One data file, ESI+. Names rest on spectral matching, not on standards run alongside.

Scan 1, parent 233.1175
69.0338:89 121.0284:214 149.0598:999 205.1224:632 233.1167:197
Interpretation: The ion is C14H17O3+. Class: Organooxygen compounds. RT 4.6 min.
Annotated peaks: m/z 233.1167 C14H17O3+ (precursor); m/z 205.1224 C13H17O2+ (CO lost); m/z 149.0598 C9H9O2+ (C5H8O lost); m/z 121.0284 C7H5O2+; m/z 69.0338 C4H5O+

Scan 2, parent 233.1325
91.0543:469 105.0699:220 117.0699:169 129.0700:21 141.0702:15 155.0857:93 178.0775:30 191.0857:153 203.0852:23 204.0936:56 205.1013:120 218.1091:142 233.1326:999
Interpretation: The ion is C18H17+. RT 4.4 min.
Annotated peaks: m/z 233.1326 C18H17+ (precursor); m/z 218.1091 C17H14+•; m/z 205.1013 C16H13+ (C2H4 lost); m/z 204.0936 C16H12+•; m/z 203.0852 C16H11+ (C2H6 lost); m/z 191.0857 C15H11+ (C3H6 lost); m/z 155.0857 C12H11+ (C6H6 lost); m/z 129.0700 C10H9+; m/z 117.0699 C9H9+; m/z 105.0699 C8H9+; m/z 91.0543 C7H7+

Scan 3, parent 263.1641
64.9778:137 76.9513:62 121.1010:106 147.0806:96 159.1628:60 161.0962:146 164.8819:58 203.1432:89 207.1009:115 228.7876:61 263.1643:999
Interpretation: The ion is C16H23O3+. RT 4.8 min.
Annotated peaks: m/z 263.1643 C16H23O3+ (precursor); m/z 207.1009 C12H15O3+ (C4H8 lost); m/z 203.1432 C14H19O+ (C2H4O2 lost); m/z 161.0962 C11H13O+; m/z 147.0806 C10H11O+; m/z 121.1010 C9H13+
Candidates for C16H22O3 [M+H]+, with the chance of each: COC(=O)C(C)=C1CC2(C)C(=CC1=O)CCCC2C (11%); something else (89%)

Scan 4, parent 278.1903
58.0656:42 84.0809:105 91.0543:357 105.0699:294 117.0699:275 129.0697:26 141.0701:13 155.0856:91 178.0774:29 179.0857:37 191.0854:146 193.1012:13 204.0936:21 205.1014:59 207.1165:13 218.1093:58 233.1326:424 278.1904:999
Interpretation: [M+H]+ of Amitriptyline (C20H23N); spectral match. CN(C)CCC=C1c2ccccc2CCc2ccccc21 No standard was run, so an isomer is possible. RT 4.4 min.
Annotated peaks: m/z 278.1904 C20H24N+ (precursor); m/z 233.1326 C18H17+ (C2H7N lost); m/z 218.1093 C17H14+•; m/z 207.1165 C16H15+ (*C=C1c2ccccc2CCc2ccccc21); m/z 205.1014 C16H13+ (*C=C1c2ccccc2CCc2ccccc21); m/z 193.1012 C15H13+ (C5H11N lost); m/z 191.0854 C15H11+ (C5H13N lost); m/z 179.0857 C14H11+ (C6H13N lost); m/z 155.0856 C12H11+; m/z 141.0701 C11H9+; m/z 129.0697 C10H9+; m/z 117.0699 C9H9+; m/z 105.0699 C8H9+; m/z 91.0543 C7H7+ benzyl/tropylium; m/z 84.0809 C5H10N+; m/z 58.0656 C3H8N+ dimethyliminium

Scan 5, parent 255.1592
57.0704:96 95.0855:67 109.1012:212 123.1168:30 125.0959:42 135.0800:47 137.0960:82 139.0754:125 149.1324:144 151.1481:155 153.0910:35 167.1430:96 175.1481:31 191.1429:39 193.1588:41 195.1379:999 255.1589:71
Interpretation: The ion is C14H23O4+. RT 4.8 min.
Annotated peaks: m/z 255.1589 C14H23O4+ (precursor); m/z 195.1379 C12H19O2+ (C2H4O2 lost); m/z 193.1588 C13H21O+ (CH2O3 lost); m/z 167.1430 C11H19O+ (C3H4O3 lost); m/z 151.1481 C11H19+; m/z 149.1324 C11H17+; m/z 139.0754 C8H11O2+; m/z 137.0960 C9H13O+; m/z 135.0800 C9H11O+; m/z 125.0959 C8H13O+; m/z 109.1012 C8H13+; m/z 95.0855 C7H11+; m/z 57.0704 C4H9+

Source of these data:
Source given for the study: environmental samples
Mass spectrometer: Q Exactive
Method: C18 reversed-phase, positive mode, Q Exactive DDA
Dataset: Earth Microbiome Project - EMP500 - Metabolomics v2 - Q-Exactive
